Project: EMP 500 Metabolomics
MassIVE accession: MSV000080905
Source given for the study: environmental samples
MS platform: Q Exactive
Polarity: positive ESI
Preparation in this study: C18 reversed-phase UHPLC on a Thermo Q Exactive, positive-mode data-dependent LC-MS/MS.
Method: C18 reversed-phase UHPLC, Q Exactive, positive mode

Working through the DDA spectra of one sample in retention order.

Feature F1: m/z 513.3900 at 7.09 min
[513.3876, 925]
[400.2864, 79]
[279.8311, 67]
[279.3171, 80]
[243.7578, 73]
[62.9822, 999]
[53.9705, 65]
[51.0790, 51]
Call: No annotation.

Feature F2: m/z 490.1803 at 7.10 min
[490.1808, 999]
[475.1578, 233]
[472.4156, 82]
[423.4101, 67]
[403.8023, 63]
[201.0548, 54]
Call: No confident match or formula.

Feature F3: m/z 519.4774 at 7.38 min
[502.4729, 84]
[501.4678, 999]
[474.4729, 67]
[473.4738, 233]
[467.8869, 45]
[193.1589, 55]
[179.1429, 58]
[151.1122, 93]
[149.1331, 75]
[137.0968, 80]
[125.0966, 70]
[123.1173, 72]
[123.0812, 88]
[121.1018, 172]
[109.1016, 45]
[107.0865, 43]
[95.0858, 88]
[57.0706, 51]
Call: Ion C34H63O3+, likely [M+H]+ of C34H62O3; structure open.
Possible structures for C34H62O3 [M+H]+ (probability): 2-methyl-3-(12-oxononacosyl)-2H-furan-5-one, CCCCCCCCCCCCCCCCCC(=O)CCCCCCCCCCCC1=CC(=O)OC1C (30%); other (70%)
Peaks: 57.0706 C4H9+; 95.0858 C7H11+; 107.0865 C8H11+; 109.1016 C8H13+; 121.1018 C9H13+; 123.0812 C8H11O+; 123.1173 C9H15+; 125.0966 C8H13O+; 137.0968 C9H13O+; 149.1331 C11H17+; 151.1122 C10H15O+; 179.1429 C12H19O+; 193.1589 C13H21O+; 473.4738 C33H61O+ (loss of CH2O2); 501.4678 C34H61O2+ (loss of H2O)

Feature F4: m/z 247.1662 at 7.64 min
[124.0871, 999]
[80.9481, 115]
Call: Ion formula C12H19N6+; adduct and structure open.
Peaks: 124.0871 C6H10N3+ (loss of C6H9N3)

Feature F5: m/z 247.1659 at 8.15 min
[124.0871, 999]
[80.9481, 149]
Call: Ion formula C12H19N6+; adduct and structure open.
Peaks: 124.0871 C6H10N3+ (loss of C6H9N3)
